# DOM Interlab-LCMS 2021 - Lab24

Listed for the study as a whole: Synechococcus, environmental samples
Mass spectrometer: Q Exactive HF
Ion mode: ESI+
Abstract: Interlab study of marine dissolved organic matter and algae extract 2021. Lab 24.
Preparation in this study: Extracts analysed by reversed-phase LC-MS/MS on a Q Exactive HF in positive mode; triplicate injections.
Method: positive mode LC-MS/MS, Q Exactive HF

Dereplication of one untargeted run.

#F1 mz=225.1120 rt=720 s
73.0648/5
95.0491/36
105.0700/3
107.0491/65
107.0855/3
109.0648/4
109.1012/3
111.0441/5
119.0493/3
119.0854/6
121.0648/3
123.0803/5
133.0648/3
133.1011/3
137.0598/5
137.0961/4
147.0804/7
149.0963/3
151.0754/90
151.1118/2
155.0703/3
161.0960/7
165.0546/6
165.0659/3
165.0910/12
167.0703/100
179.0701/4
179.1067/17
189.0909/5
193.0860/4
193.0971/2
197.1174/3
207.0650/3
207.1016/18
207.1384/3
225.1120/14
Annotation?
Composition C12H17O4+; not identified further. Estimated probability 1.00.

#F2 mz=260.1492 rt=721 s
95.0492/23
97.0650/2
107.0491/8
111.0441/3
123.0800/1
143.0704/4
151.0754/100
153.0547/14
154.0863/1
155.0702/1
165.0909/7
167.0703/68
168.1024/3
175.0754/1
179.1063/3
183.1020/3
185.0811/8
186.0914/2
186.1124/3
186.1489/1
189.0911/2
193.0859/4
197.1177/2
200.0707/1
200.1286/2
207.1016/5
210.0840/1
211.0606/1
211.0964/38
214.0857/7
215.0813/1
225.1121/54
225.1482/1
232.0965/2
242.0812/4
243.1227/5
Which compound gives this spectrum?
Assigned ions: 225.1121 C12H17O4+, 211.0964 C11H15O4+, 167.0703 C9H11O3+, 151.0754 C9H11O2+, 107.0491 C7H7O+, 95.0492 C6H7O+. Composition C12H22NO5+; not identified further. Estimated probability 1.00.

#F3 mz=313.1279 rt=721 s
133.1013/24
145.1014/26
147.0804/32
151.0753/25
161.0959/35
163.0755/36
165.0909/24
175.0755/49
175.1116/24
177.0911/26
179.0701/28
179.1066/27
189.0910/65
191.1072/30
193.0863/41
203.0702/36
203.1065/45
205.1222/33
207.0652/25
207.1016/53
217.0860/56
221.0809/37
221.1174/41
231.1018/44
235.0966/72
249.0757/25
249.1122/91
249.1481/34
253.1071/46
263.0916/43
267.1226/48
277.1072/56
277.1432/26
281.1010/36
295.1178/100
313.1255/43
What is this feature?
Fragment formulas: 295.1178 C15H19O6+, 249.1122 C14H17O4+, 235.0966 C13H15O4+, 189.0910 C12H13O2+. Likely formula C15H20O7 ([M+H]+, ion C15H21O7+). Estimated probability 0.96.

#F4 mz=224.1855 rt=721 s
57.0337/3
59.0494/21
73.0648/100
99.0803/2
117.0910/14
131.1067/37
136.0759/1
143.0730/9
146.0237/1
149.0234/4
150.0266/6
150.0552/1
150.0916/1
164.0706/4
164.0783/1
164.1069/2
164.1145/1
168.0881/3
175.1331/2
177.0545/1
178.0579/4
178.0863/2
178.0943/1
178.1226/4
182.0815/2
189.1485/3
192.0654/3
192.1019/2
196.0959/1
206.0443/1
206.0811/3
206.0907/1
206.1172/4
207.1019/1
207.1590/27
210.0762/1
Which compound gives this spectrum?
Likely formula C10H22O4 ([M+NH4]+, ion C10H26NO4+). Likely class: Organooxygen compounds. Estimated probability 0.99.

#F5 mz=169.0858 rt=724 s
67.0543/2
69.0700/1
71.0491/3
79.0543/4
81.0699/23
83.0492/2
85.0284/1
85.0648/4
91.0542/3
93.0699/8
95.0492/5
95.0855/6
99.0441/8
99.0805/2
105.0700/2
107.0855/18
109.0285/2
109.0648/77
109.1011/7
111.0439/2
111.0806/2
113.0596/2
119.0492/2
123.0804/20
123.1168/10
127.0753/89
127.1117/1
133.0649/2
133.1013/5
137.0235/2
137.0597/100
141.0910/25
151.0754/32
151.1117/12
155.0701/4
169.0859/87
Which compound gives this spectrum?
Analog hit: Vanylglycol | COc1cc(C(O)CO)ccc1O | [M+H-H2O]+ | delta +2.0157 | +H2. Ion formula C9H13O3+. Treat the relationship as a lead only.

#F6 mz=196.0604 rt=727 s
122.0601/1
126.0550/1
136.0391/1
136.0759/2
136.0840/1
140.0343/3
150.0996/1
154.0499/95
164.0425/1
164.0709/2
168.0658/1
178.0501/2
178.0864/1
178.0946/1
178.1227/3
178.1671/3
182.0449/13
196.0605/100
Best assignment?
Main product ions: 182.0449 C8H8NO4+, 154.0499 C7H8NO3+. Likely formula C9H9NO4 ([M+H]+, ion C9H10NO4+). Likely class: Pyridines and derivatives. Estimated probability 0.97.
Candidates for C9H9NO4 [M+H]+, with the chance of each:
- COC(=O)c1cccc(C(=O)OC)n1: 0.40
- dimethyl pyridine-2,5-dicarboxylate, COC(=O)c1ccc(C(=O)OC)nc1: 0.04
- other: 0.56

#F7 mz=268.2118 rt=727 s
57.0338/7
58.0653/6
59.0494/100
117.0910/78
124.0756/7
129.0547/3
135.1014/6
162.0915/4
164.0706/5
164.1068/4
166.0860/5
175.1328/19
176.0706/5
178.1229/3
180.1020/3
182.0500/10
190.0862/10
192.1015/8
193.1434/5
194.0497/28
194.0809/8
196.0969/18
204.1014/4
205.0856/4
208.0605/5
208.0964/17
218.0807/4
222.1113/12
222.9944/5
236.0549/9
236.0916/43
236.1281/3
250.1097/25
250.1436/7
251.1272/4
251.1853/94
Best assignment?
Likely formula C12H26O5 ([M+NH4]+, ion C12H30NO5+). Likely class: Organooxygen compounds. Estimated probability 0.99.
Candidates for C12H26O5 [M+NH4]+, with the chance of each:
- 3-[3-[3-(3-hydroxypropoxy)propoxy]propoxy]propan-1-ol, OCCCOCCCOCCCOCCCO: 0.10
- Tetrapropylene glycol, CC(O)COC(C)COC(C)COC(C)CO: 0.04
- other: 0.86

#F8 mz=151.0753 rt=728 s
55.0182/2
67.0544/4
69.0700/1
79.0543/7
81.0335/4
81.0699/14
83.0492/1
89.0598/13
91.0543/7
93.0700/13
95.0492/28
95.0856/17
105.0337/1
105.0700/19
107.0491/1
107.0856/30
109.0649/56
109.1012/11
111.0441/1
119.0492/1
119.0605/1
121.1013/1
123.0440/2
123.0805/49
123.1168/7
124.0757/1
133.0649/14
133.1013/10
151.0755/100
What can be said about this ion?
Main product ions: 123.0805 C8H11O+, 109.0649 C7H9O+, 107.0856 C8H11+. Composition C9H11O2+; not identified further. Estimated probability 1.00.

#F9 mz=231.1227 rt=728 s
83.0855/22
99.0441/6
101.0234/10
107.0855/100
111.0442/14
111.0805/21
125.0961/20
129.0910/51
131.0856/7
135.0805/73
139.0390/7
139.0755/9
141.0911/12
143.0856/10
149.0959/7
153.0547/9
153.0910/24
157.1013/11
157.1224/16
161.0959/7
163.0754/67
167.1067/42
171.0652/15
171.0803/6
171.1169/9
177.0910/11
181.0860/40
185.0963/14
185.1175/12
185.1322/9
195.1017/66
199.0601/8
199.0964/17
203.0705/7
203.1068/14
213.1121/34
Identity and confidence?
Likely formula C11H18O5 ([M+H]+, ion C11H19O5+). Estimated probability 0.86.

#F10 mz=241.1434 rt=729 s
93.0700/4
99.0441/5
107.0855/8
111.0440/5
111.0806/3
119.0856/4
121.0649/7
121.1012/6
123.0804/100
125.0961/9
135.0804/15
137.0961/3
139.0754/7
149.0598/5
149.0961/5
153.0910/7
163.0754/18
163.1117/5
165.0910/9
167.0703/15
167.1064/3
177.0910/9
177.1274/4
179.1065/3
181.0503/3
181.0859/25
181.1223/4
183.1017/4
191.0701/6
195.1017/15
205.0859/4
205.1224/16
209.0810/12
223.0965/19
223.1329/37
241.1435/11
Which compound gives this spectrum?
Likely formula C13H20O4 ([M+H]+, ion C13H21O4+). Estimated probability 0.96.

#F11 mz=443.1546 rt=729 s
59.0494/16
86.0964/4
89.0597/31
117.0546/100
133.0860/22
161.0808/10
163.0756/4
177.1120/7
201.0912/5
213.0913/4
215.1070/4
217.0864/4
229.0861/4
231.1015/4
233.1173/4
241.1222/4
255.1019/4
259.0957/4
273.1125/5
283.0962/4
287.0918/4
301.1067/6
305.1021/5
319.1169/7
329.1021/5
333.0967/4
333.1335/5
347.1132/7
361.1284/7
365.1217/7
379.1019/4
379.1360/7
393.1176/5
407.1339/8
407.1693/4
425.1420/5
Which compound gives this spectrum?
Likely formula C20H26O11 ([M+H]+, ion C20H27O11+). Estimated probability 0.84.

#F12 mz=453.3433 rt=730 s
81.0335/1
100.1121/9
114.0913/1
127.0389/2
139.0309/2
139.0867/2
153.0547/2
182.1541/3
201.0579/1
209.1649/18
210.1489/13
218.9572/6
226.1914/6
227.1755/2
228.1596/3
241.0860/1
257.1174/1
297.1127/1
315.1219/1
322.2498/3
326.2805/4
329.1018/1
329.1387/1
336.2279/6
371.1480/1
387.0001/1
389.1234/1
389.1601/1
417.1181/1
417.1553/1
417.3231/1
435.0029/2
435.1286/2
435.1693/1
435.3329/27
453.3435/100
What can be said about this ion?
Assigned ions: 435.3329 C24H43N4O3+, 210.1489 C12H20NO2+, 209.1649 C12H21N2O+, 100.1121 C6H14N+. Composition C24H45N4O4+; not identified further. Likely class: Lactams. Estimated probability 1.00.

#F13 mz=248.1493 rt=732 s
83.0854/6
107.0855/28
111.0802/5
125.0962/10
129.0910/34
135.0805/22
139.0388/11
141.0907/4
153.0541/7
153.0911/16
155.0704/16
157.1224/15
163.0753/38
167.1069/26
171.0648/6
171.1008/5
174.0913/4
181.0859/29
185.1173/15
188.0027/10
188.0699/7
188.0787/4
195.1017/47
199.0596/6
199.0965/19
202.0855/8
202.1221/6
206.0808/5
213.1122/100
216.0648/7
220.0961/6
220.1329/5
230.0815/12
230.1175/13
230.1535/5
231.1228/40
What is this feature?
Likely formula C11H18O5 ([M+NH4]+, ion C11H22NO5+). Estimated probability 0.97.

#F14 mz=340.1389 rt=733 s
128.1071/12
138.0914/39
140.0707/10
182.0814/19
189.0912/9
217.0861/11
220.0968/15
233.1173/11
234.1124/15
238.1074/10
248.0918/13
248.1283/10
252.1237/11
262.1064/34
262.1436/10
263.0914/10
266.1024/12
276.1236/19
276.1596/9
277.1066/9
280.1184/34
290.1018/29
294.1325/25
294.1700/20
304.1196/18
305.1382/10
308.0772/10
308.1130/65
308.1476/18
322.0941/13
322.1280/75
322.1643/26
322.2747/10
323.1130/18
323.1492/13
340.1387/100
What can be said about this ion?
Main product ions: 322.1280 C16H20NO6+, 308.1130 C15H18NO6+, 290.1018 C15H16NO5+, 280.1184 C14H18NO5+, 276.1236 C15H18NO4+, 138.0914 C8H12NO+. Likely formula C16H21NO7 ([M+H]+, ion C16H22NO7+). Estimated probability 0.84.

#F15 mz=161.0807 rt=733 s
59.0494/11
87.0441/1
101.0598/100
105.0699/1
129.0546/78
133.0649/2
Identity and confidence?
Likely formula C7H12O4 ([M+H]+, ion C7H13O4+). Estimated probability 0.98.
Candidates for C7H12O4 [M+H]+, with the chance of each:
- Dimethyl glutarate, COC(=O)CCCC(=O)OC: 0.37
- Methyl hexanedioate, COC(=O)CCCCC(=O)O: 0.04
- dimethyl 2-methylbutanedioate, COC(=O)CC(C)C(=O)OC: 0.03
- other: 0.56

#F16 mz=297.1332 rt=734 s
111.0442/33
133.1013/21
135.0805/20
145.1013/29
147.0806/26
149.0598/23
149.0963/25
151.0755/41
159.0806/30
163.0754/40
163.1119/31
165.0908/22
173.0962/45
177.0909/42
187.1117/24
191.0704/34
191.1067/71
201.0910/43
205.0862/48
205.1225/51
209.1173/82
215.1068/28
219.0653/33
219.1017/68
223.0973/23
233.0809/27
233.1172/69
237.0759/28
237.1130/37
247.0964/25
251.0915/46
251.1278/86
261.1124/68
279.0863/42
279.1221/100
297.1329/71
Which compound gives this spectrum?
Likely formula C15H20O6 ([M+H]+, ion C15H21O6+). Estimated probability 0.94.

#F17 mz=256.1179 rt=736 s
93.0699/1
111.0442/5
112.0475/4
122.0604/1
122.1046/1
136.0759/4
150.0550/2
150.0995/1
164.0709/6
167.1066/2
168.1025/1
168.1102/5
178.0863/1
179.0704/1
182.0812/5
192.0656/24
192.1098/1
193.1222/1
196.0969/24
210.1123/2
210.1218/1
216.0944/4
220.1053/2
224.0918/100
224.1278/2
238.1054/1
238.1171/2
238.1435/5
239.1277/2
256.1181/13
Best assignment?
Assigned ions: 224.0918 C11H14NO4+, 196.0969 C10H14NO3+, 192.0656 C10H10NO3+, 164.0709 C9H10NO2+. Likely formula C12H17NO5 ([M+H]+, ion C12H18NO5+). Estimated probability 0.93.
Candidates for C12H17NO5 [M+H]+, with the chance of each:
- COC(=O)CCC1(C)C=C(CC(=O)OC)NC1=O: 0.08
- COC(=O)C=C1CNC(=O)C1(C)CCC(=O)OC: 0.06
- COC(=O)CCC1C(=O)NC2(C)OC(=O)CC12C: 0.04
- other: 0.82

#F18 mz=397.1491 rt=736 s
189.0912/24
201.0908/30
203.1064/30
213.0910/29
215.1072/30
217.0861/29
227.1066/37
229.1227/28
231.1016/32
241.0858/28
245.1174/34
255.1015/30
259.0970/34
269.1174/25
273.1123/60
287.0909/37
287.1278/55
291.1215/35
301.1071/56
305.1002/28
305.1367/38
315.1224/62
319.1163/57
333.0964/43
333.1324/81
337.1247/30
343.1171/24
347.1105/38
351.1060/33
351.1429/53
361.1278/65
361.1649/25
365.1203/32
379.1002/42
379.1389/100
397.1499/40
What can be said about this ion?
Likely formula C19H24O9 ([M+H]+, ion C19H25O9+). Estimated probability 0.95.
